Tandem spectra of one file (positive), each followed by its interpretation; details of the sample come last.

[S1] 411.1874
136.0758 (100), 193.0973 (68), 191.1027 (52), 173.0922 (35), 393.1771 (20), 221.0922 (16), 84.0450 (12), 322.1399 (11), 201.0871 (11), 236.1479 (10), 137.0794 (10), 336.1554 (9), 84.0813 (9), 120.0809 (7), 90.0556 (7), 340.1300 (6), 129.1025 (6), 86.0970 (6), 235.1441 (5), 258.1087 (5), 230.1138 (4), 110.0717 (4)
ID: Ion C18H27N4O7+, likely [M+H]+ of C18H26N4O7; structure open. Likely class: Polypeptides. Estimated probability 0.99. Retention 1.9 min.
Candidates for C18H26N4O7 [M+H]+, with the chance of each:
  CC(NC(=O)C(NC(=O)C(Cc1ccc(O)cc1)NC(=O)CN)C(C)O)C(=O)O (in silico) 0.19
  CC(NC(=O)C(Cc1ccc(O)cc1)NC(=O)CN)C(=O)NC(C(=O)O)C(C)O (in silico) 0.03
  other 0.78
Peak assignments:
  84.0450 = C4H6NO+
  84.0813 = C5H10N+
  86.0970 = C5H12N+
  90.0556 = C3H8NO2+
  110.0717 = C5H8N3+
  120.0809 = C8H10N+
  129.1025 = C6H13N2O+
  136.0758 = C8H10NO+
  173.0922 = C7H13N2O3+
  191.1027 = C7H15N2O4+
  193.0973 = C10H13N2O2+
  201.0871 = C8H13N2O4+
  221.0922 = C11H13N2O3+
  230.1138 = C9H16N3O4+
  235.1441 = C13H19N2O2+
  258.1087 = C10H16N3O5+
  322.1399 = C15H20N3O5+ loss of C3H7NO2
  336.1554 = C16H22N3O5+ loss of C2H5NO2
  340.1300 = C18H18N3O4+ loss of H9NO3
  393.1771 = C18H25N4O6+ loss of H2O

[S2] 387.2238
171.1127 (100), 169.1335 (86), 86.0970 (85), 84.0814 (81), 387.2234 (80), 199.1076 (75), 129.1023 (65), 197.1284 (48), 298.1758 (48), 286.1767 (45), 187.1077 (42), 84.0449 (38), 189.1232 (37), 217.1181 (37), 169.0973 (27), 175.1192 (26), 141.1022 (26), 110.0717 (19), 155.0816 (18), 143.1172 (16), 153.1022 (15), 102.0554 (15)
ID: Ion C17H31N4O6+, likely [M+H]+ of C17H30N4O6; structure open. Estimated probability 0.96. Retention 1.9 min.
Peak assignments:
  84.0449 = C4H6NO+
  84.0814 = C5H10N+
  86.0970 = C5H12N+
  102.0554 = C4H8NO2+
  110.0717 = C5H8N3+
  129.1023 = C6H13N2O+
  141.1022 = C7H13N2O+
  143.1172 = C7H15N2O+
  153.1022 = C8H13N2O+
  155.0816 = C7H11N2O2+
  169.0973 = C8H13N2O2+
  169.1335 = C9H17N2O+
  171.1127 = C8H15N2O2+
  175.1192 = C6H15N4O2+
  187.1077 = C8H15N2O3+
  189.1232 = C8H17N2O3+
  197.1284 = C10H17N2O2+
  199.1076 = C9H15N2O3+
  217.1181 = C9H17N2O4+
  286.1767 = C13H24N3O4+
  298.1758 = C14H24N3O4+ loss of C3H7NO2
  387.2234 = C17H31N4O6+ precursor

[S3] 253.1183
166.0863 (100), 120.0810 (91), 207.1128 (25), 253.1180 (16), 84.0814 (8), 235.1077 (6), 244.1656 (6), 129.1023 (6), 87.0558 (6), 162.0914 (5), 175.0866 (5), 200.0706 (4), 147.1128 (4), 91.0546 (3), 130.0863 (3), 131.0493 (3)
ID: Tentative: Ser-phe (C12H16N2O4, [M+H]+), NC(CO)C(=O)NC(Cc1ccccc1)C(=O)O, or a close isomer. Retention 2.2 min.
Peak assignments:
  84.0814 = C5H10N+
  87.0558 = C3H7N2O+
  120.0810 = C8H10N+
  129.1023 = C6H13N2O+
  130.0863 = C6H12NO2+
  131.0493 = C9H7O+
  162.0914 = C10H12NO+ loss of C2H5NO3
  166.0863 = C9H12NO2+ loss of C3H5NO2
  207.1128 = C11H15N2O2+ loss of CH2O2
  235.1077 = C12H15N2O3+ loss of H2O
  253.1180 = C12H17N2O4+ precursor

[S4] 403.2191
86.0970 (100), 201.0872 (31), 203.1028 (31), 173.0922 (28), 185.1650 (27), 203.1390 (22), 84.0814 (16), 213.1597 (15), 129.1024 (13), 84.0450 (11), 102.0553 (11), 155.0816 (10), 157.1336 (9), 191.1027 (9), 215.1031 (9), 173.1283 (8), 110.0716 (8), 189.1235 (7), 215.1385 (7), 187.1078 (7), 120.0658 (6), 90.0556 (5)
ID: Ion C17H31N4O7+, likely [M+H]+ of C17H30N4O7; structure open. Estimated probability 0.92. Retention 2.3 min.
Peak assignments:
  84.0450 = C4H6NO+
  84.0814 = C5H10N+
  86.0970 = C5H12N+
  90.0556 = C3H8NO2+
  102.0553 = C4H8NO2+
  110.0716 = C5H8N3+
  120.0658 = C4H10NO3+
  129.1024 = C6H13N2O+
  155.0816 = C7H11N2O2+
  157.1336 = C8H17N2O+
  173.0922 = C7H13N2O3+
  173.1283 = C8H17N2O2+
  185.1650 = C10H21N2O+
  187.1078 = C8H15N2O3+
  189.1235 = C8H17N2O3+
  191.1027 = C7H15N2O4+
  201.0872 = C8H13N2O4+
  203.1028 = C8H15N2O4+
  203.1390 = C9H19N2O3+
  213.1597 = C11H21N2O2+
  215.1031 = C9H15N2O4+
  215.1385 = C10H19N2O3+

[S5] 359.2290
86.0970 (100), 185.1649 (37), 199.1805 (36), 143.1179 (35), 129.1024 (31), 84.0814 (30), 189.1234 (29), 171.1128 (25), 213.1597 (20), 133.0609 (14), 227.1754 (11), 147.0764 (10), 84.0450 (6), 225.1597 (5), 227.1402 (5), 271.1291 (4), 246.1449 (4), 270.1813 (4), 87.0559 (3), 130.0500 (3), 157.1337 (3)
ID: Ion C16H31N4O5+, likely [M+H]+ of C16H30N4O5; structure open. Estimated probability 0.99. Retention 2.2 min.
Peak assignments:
  84.0450 = C4H6NO+
  84.0814 = C5H10N+
  86.0970 = C5H12N+
  129.1024 = C6H13N2O+
  133.0609 = C4H9N2O3+
  143.1179 = C7H15N2O+
  147.0764 = C5H11N2O3+
  171.1128 = C8H15N2O2+
  185.1649 = C10H21N2O+
  189.1234 = C8H17N2O3+
  199.1805 = C11H23N2O+
  213.1597 = C11H21N2O2+
  225.1597 = C12H21N2O2+
  227.1402 = C11H19N2O3+
  227.1754 = C12H23N2O2+
  246.1449 = C10H20N3O4+
  271.1291 = C12H19N2O5+ loss of C4H12N2

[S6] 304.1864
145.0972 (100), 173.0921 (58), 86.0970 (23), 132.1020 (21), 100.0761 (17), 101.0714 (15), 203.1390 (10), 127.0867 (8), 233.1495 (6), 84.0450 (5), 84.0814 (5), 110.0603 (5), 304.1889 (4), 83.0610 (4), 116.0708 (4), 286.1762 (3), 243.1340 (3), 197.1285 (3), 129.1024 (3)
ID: Ion C13H26N3O5+, likely [M+H]+ of C13H25N3O5; structure open. Estimated probability 0.98. Retention 2.4 min.
Candidates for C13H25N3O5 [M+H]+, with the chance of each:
  Ala-Thr-Leu, CC(C)CC(NC(=O)C(NC(=O)C(C)N)C(C)O)C(=O)O 0.11
  Thr-Ala-Leu, CC(C)CC(NC(=O)C(C)NC(=O)C(N)C(C)O)C(=O)O 0.06
  Ala-Thr-Ile, CCC(C)C(NC(=O)C(NC(=O)C(C)N)C(C)O)C(=O)O 0.04
  other 0.79
Peak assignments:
  84.0450 = C4H6NO+
  84.0814 = C5H10N+
  86.0970 = C5H12N+
  100.0761 = C5H10NO+
  101.0714 = C4H9N2O+
  110.0603 = C6H8NO+
  127.0867 = C6H11N2O+
  132.1020 = C6H14NO2+
  145.0972 = C6H13N2O2+
  173.0921 = C7H13N2O3+
  203.1390 = C9H19N2O3+
  233.1495 = C10H21N2O4+ loss of C3H5NO
  304.1889 = C13H26N3O5+ precursor

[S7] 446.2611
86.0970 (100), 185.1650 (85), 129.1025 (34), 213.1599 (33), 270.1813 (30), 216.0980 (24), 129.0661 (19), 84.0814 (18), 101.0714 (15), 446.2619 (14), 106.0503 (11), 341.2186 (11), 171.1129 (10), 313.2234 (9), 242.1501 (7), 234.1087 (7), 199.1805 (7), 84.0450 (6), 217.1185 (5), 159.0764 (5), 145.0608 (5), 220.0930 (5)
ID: Ion C19H36N5O7+, likely [M+H]+ of C19H35N5O7; structure open. Estimated probability 0.98. Retention 2.0 min.
Peak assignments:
  84.0450 = C4H6NO+
  84.0814 = C5H10N+
  86.0970 = C5H12N+
  101.0714 = C4H9N2O+
  106.0503 = C3H8NO3+
  129.0661 = C5H9N2O2+
  129.1025 = C6H13N2O+
  145.0608 = C5H9N2O3+
  159.0764 = C6H11N2O3+
  171.1129 = C8H15N2O2+
  185.1650 = C10H21N2O+
  199.1805 = C11H23N2O+
  213.1599 = C11H21N2O2+
  216.0980 = C8H14N3O4+
  217.1185 = C9H17N2O4+
  220.0930 = C7H14N3O5+
  234.1087 = C8H16N3O5+
  242.1501 = C11H20N3O3+
  270.1813 = C13H24N3O3+
  313.2234 = C15H29N4O3+
  341.2186 = C16H29N4O4+
  446.2619 = C19H36N5O7+ precursor

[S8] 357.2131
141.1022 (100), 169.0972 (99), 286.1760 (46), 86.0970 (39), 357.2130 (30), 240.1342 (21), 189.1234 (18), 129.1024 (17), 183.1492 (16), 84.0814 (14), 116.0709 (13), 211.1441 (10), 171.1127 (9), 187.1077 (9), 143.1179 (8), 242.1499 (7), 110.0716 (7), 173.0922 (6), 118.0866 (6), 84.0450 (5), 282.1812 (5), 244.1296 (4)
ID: Ion C16H29N4O5+, likely [M+H]+ of C16H28N4O5; structure open. Likely class: Polypeptides. Estimated probability 0.98. Retention 2.3 min.
Peak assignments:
  84.0450 = C4H6NO+
  84.0814 = C5H10N+
  86.0970 = C5H12N+
  110.0716 = C5H8N3+
  116.0709 = C5H10NO2+
  118.0866 = C5H12NO2+
  129.1024 = C6H13N2O+
  141.1022 = C7H13N2O+
  143.1179 = C7H15N2O+
  169.0972 = C8H13N2O2+
  171.1127 = C8H15N2O2+
  173.0922 = C7H13N2O3+
  183.1492 = C10H19N2O+
  187.1077 = C8H15N2O3+
  189.1234 = C8H17N2O3+
  211.1441 = C11H19N2O2+
  240.1342 = C11H18N3O3+
  242.1499 = C11H20N3O3+
  282.1812 = C14H24N3O3+ loss of C2H5NO2
  286.1760 = C13H24N3O4+ loss of C3H5NO
  357.2130 = C16H29N4O5+ precursor

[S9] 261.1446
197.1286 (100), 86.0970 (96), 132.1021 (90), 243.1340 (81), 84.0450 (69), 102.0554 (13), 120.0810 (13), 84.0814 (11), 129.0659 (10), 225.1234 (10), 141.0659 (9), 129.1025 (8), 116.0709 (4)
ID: Ion C11H21N2O5+, likely [M+H]+ of C11H20N2O5; structure open. Estimated probability 0.97. Retention 1.9 min.
Candidates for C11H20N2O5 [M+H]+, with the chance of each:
  Glu-Leu, CC(C)CC(NC(=O)C(N)CCC(=O)O)C(=O)O 0.50
  glutamylisoleucine, CCC(C)C(NC(=O)C(N)CCC(=O)O)C(=O)O 0.04
  other 0.46
Peak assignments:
  84.0450 = C4H6NO+
  84.0814 = C5H10N+
  86.0970 = C5H12N+
  102.0554 = C4H8NO2+
  120.0810 = C8H10N+
  129.0659 = C5H9N2O2+
  129.1025 = C6H13N2O+
  132.1021 = C6H14NO2+
  141.0659 = C6H9N2O2+
  197.1286 = C10H17N2O2+ loss of CH2O2 + H2O
  225.1234 = C11H17N2O3+ loss of 2 H2O
  243.1340 = C11H19N2O4+ loss of H2O

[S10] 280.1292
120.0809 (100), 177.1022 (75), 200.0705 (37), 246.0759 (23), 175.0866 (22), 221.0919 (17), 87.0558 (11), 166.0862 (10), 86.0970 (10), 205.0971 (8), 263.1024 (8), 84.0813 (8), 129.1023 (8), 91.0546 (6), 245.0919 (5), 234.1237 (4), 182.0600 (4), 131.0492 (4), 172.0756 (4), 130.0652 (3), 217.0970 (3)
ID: Neutral formula C13H17N3O4 ([M+H]+); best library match asparaginyl-phenylalanine, SMILES NC(=O)CC(N)C(=O)NC(Cc1ccccc1)C(=O)O. Retention 2.3 min.
Peak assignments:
  84.0813 = C5H10N+
  86.0970 = C5H12N+
  87.0558 = C3H7N2O+
  91.0546 = C7H7+ benzyl/tropylium
  120.0809 = C8H10N+ phenylalanine immonium
  130.0652 = C9H8N+
  131.0492 = C9H7O+
  166.0862 = C9H12NO2+ (piece *NC(Cc1ccccc1)C(=O)O)
  172.0756 = C11H10NO+
  175.0866 = C10H11N2O+
  177.1022 = C10H13N2O+
  182.0600 = C12H8NO+ loss of CH10N2O3
  200.0705 = C12H10NO2+ loss of CH8N2O2
  217.0970 = C12H13N2O2+ loss of CH5NO2
  221.0919 = C11H13N2O3+ (piece *C(N)C(=O)NC(Cc1ccccc1)C(=O)O)
  234.1237 = C12H16N3O2+ loss of CH2O2
  245.0919 = C13H13N2O3+ loss of H2O + NH3
  263.1024 = C13H15N2O4+ loss of NH3

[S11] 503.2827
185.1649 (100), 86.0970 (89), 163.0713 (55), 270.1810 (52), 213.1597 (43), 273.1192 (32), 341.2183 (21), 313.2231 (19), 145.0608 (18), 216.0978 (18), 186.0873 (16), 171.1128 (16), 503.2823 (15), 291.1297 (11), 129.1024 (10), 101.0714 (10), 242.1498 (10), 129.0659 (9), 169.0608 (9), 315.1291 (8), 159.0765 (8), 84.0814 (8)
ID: Ion C21H39N6O8+, likely [M+H]+ of C21H38N6O8; structure open. Likely class: Polypeptides. Estimated probability 0.98. Retention 2.2 min.
Peak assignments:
  84.0814 = C5H10N+
  86.0970 = C5H12N+
  101.0714 = C4H9N2O+
  129.0659 = C5H9N2O2+
  129.1024 = C6H13N2O+
  145.0608 = C5H9N2O3+
  159.0765 = C6H11N2O3+
  163.0713 = C5H11N2O4+
  169.0608 = C7H9N2O3+
  171.1128 = C8H15N2O2+
  185.1649 = C10H21N2O+
  186.0873 = C7H12N3O3+
  213.1597 = C11H21N2O2+
  216.0978 = C8H14N3O4+
  242.1498 = C11H20N3O3+
  270.1810 = C13H24N3O3+
  273.1192 = C10H17N4O5+
  291.1297 = C10H19N4O6+
  313.2231 = C15H29N4O3+
  503.2823 = C21H39N6O8+ precursor

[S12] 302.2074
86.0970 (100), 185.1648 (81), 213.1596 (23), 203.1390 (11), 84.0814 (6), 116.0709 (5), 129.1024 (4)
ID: Ion C14H28N3O4+, likely [M+H]+ of C14H27N3O4; structure open. Estimated probability 0.98. Retention 2.1 min.
Peak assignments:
  84.0814 = C5H10N+
  86.0970 = C5H12N+
  116.0709 = C5H10NO2+
  129.1024 = C6H13N2O+
  185.1648 = C10H21N2O+
  203.1390 = C9H19N2O3+ loss of C5H9NO
  213.1596 = C11H21N2O2+ loss of C3H7NO2

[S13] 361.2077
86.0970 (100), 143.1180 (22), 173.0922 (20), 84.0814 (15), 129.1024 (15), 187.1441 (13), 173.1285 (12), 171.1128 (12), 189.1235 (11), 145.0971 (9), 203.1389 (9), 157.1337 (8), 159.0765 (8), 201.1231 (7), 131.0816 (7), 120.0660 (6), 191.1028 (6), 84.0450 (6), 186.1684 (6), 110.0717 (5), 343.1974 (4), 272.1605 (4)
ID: Ion C15H29N4O6+, likely [M+H]+ of C15H28N4O6; structure open. Estimated probability 0.98. Retention 2.0 min.
Peak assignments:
  84.0450 = C4H6NO+
  84.0814 = C5H10N+
  86.0970 = C5H12N+
  110.0717 = C5H8N3+
  120.0660 = C4H10NO3+
  129.1024 = C6H13N2O+
  131.0816 = C5H11N2O2+
  143.1180 = C7H15N2O+
  145.0971 = C6H13N2O2+
  157.1337 = C8H17N2O+
  159.0765 = C6H11N2O3+
  171.1128 = C8H15N2O2+
  173.0922 = C7H13N2O3+
  173.1285 = C8H17N2O2+
  187.1441 = C9H19N2O2+
  189.1235 = C8H17N2O3+
  191.1028 = C7H15N2O4+
  201.1231 = C9H17N2O3+
  203.1389 = C9H19N2O3+
  272.1605 = C12H22N3O4+ loss of C3H7NO2
  343.1974 = C15H27N4O5+ loss of H2O

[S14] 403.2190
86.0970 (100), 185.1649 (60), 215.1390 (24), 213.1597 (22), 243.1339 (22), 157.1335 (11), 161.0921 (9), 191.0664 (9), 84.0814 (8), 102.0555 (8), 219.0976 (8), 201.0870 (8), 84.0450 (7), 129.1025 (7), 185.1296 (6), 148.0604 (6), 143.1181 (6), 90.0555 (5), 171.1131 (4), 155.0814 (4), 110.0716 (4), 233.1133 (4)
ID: Ion C17H31N4O7+, likely [M+H]+ of C17H30N4O7; structure open. Estimated probability 0.94. Retention 1.9 min.
Peak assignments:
  84.0450 = C4H6NO+
  84.0814 = C5H10N+
  86.0970 = C5H12N+
  90.0555 = C3H8NO2+
  102.0555 = C4H8NO2+
  129.1025 = C6H13N2O+
  143.1181 = C7H15N2O+
  148.0604 = C5H10NO4+
  155.0814 = C7H11N2O2+
  157.1335 = C8H17N2O+
  161.0921 = C6H13N2O3+
  171.1131 = C8H15N2O2+
  185.1296 = C9H17N2O2+
  185.1649 = C10H21N2O+
  191.0664 = C6H11N2O5+
  201.0870 = C8H13N2O4+
  213.1597 = C11H21N2O2+
  215.1390 = C10H19N2O3+
  219.0976 = C8H15N2O5+
  243.1339 = C11H19N2O4+

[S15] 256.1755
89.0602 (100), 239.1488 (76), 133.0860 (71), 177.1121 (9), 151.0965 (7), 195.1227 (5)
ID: [M+NH4]+ of C10H22O6: pentaethylene glycol, OCCOCCOCCOCCOCCO. Likely class: Organooxygen compounds. Estimated probability 0.91. Retention 2.3 min.
Candidates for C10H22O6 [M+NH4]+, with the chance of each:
  pentaethylene glycol, OCCOCCOCCOCCOCCO 0.91
  other 0.09
Peak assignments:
  89.0602 = C4H9O2+ (piece *CCOCCO)
  133.0860 = C6H13O3+ (piece *CCOCCOCCO)
  151.0965 = C6H15O4+ (piece *OCCOCCOCCO)
  177.1121 = C8H17O4+ (piece *CCOCCOCCOCCO)
  195.1227 = C8H19O5+ (piece *OCCOCCOCCOCCO)
  239.1488 = C10H23O6+ loss of NH3

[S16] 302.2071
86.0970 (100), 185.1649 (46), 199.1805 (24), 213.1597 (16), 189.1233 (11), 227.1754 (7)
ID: Ion C14H28N3O4+, likely [M+H]+ of C14H27N3O4; structure open. Estimated probability 1.00. Retention 2.4 min.
Peak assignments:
  86.0970 = C5H12N+
  185.1649 = C10H21N2O+
  189.1233 = C8H17N2O3+
  199.1805 = C11H23N2O+
  213.1597 = C11H21N2O2+ loss of C3H7NO2
  227.1754 = C12H23N2O2+ loss of C2H5NO2

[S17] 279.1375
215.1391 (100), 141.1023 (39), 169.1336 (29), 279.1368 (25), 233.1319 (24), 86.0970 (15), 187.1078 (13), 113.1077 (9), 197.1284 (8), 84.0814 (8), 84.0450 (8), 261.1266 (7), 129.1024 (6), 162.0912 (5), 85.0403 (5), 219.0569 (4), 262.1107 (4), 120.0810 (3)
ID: Ion C11H23N2O4S+, likely [M+H]+ of C11H22N2O4S; structure open. Estimated probability 0.98. Retention 1.8 min.
Peak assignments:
  84.0450 = C4H6NO+
  84.0814 = C5H10N+
  85.0403 = C3H5N2O+
  86.0970 = C5H12N+
  113.1077 = C6H13N2+
  129.1024 = C6H13N2O+
  141.1023 = C7H13N2O+
  162.0912 = C10H12NO+
  169.1336 = C9H17N2O+
  187.1078 = C8H15N2O3+ loss of C3H8OS
  197.1284 = C10H17N2O2+ loss of CH6O2S
  215.1391 = C10H19N2O3+ loss of CH4OS
  233.1319 = C10H21N2O2S+ loss of CH2O2
  261.1266 = C11H21N2O3S+ loss of H2O
  279.1368 = C11H23N2O4S+ precursor

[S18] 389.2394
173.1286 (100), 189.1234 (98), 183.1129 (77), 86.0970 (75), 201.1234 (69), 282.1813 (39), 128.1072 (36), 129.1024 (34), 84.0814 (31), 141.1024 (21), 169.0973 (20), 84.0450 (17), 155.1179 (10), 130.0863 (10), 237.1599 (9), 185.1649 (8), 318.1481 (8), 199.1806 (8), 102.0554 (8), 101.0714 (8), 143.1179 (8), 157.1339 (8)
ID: Ion C17H33N4O6+, likely [M+H]+ of C17H32N4O6; structure open. Estimated probability 0.92. Retention 2.3 min.
Peak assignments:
  84.0450 = C4H6NO+
  84.0814 = C5H10N+
  86.0970 = C5H12N+
  101.0714 = C4H9N2O+
  102.0554 = C4H8NO2+
  128.1072 = C7H14NO+
  129.1024 = C6H13N2O+
  130.0863 = C6H12NO2+
  141.1024 = C7H13N2O+
  143.1179 = C7H15N2O+
  155.1179 = C8H15N2O+
  157.1339 = C8H17N2O+
  169.0973 = C8H13N2O2+
  173.1286 = C8H17N2O2+
  183.1129 = C9H15N2O2+
  185.1649 = C10H21N2O+
  189.1234 = C8H17N2O3+
  199.1806 = C11H23N2O+
  201.1234 = C9H17N2O3+
  237.1599 = C13H21N2O2+
  282.1813 = C14H24N3O3+

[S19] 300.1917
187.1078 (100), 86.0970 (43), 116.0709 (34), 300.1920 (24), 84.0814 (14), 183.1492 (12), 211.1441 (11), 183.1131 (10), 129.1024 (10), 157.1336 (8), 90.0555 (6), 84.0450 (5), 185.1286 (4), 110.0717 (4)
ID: Ion C14H26N3O4+, likely [M+H]+ of C14H25N3O4; structure open. Estimated probability 0.99. Retention 2.3 min.
Peak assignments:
  84.0450 = C4H6NO+
  84.0814 = C5H10N+
  86.0970 = C5H12N+
  90.0555 = C3H8NO2+
  116.0709 = C5H10NO2+
  129.1024 = C6H13N2O+
  157.1336 = C8H17N2O+
  183.1131 = C9H15N2O2+
  183.1492 = C10H19N2O+
  185.1286 = C9H17N2O2+
  187.1078 = C8H15N2O3+
  211.1441 = C11H19N2O2+ loss of C3H7NO2
  300.1920 = C14H26N3O4+ precursor

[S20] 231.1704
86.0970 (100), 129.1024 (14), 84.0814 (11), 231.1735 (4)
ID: Composition C11H23N2O3+; not identified further. May be an in-source fragment. Estimated probability 1.00. Retention 2.2 min.
Peak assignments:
  84.0814 = C5H10N+
  86.0970 = C5H12N+
  129.1024 = C6H13N2O+

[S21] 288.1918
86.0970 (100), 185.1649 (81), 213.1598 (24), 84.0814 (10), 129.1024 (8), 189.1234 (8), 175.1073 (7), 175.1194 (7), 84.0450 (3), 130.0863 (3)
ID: Ion C13H26N3O4+, likely [M+H]+ of C13H25N3O4; structure open. Estimated probability 1.00. Retention 1.8 min.
Peak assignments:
  84.0814 = C5H10N+
  86.0970 = C5H12N+
  129.1024 = C6H13N2O+
  175.1073 = C7H15N2O3+
  185.1649 = C10H21N2O+
  189.1234 = C8H17N2O3+ loss of C5H9NO
  213.1598 = C11H21N2O2+ loss of C2H5NO2

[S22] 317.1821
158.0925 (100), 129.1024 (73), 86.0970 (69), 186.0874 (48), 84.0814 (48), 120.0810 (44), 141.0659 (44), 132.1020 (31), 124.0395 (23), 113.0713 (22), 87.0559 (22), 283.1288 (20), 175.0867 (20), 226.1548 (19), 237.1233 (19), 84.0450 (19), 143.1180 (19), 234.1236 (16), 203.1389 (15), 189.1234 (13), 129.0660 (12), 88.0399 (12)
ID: Ion C13H25N4O5+, likely [M+H]+ of C13H24N4O5; structure open. Estimated probability 0.97. Retention 2.2 min.
Peak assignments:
  84.0450 = C4H6NO+
  84.0814 = C5H10N+
  86.0970 = C5H12N+
  87.0559 = C3H7N2O+
  88.0399 = C3H6NO2+
  113.0713 = C5H9N2O+
  120.0810 = C8H10N+
  124.0395 = C6H6NO2+
  129.0660 = C5H9N2O2+
  129.1024 = C6H13N2O+
  132.1020 = C6H14NO2+
  141.0659 = C6H9N2O2+
  143.1180 = C7H15N2O+
  158.0925 = C6H12N3O2+
  175.0867 = C10H11N2O+
  186.0874 = C7H12N3O3+
  189.1234 = C8H17N2O3+
  203.1389 = C9H19N2O3+
  226.1548 = C11H20N3O2+ loss of C2H5NO3
  234.1236 = C12H16N3O2+ loss of CH9NO3
  237.1233 = C12H17N2O3+ loss of CH8N2O2

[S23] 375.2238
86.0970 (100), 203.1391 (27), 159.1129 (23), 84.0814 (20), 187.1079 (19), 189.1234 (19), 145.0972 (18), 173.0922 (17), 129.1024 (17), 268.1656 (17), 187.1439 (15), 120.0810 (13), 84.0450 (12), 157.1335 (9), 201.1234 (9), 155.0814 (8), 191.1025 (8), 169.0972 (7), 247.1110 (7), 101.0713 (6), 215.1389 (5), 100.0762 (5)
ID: Ion C16H31N4O6+, likely [M+H]+ of C16H30N4O6; structure open. Estimated probability 0.92. Retention 2.2 min.
Peak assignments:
  84.0450 = C4H6NO+
  84.0814 = C5H10N+
  86.0970 = C5H12N+
  100.0762 = C5H10NO+
  101.0713 = C4H9N2O+
  120.0810 = C8H10N+
  129.1024 = C6H13N2O+
  145.0972 = C6H13N2O2+
  155.0814 = C7H11N2O2+
  157.1335 = C8H17N2O+
  159.1129 = C7H15N2O2+
  169.0972 = C8H13N2O2+
  173.0922 = C7H13N2O3+
  187.1079 = C8H15N2O3+
  187.1439 = C9H19N2O2+
  189.1234 = C8H17N2O3+
  191.1025 = C7H15N2O4+
  201.1234 = C9H17N2O3+
  203.1391 = C9H19N2O3+
  215.1389 = C10H19N2O3+
  268.1656 = C13H22N3O3+

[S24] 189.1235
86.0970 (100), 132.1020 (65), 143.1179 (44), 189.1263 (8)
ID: Ion C8H17N2O3+, likely [M+H]+ of C8H16N2O3; structure open. Estimated probability 0.98. Retention 1.9 min.
Candidates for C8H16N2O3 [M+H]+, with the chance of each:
  Gly-Ile, CCC(C)C(NC(=O)CN)C(=O)O 0.16
  Gly-Leu, CC(C)CC(NC(=O)CN)C(=O)O 0.12
  other 0.72
Peak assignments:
  86.0970 = C5H12N+
  132.1020 = C6H14NO2+ loss of C2H3NO
  143.1179 = C7H15N2O+ loss of CH2O2

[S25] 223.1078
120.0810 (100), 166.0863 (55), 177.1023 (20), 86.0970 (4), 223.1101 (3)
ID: [M+H]+ of Glycyl-L-phenylalanine (C11H14N2O3); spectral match. NCC(=O)NC(Cc1ccccc1)C(=O)O. Retention 2.4 min.
Peak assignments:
  120.0810 = C8H10N+ phenylalanine immonium
  166.0863 = C9H12NO2+ (piece *NC(Cc1ccccc1)C(=O)O)
  177.1023 = C10H13N2O+ loss of CH2O2
  223.1101 = C11H15N2O3+ precursor

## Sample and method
Organism listed for the study: Lingulodinium
Mass spectrometer: Q Exactive
Method: positive mode
Material: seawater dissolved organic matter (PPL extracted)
Setting: coastal pier, red tide bloom
Title: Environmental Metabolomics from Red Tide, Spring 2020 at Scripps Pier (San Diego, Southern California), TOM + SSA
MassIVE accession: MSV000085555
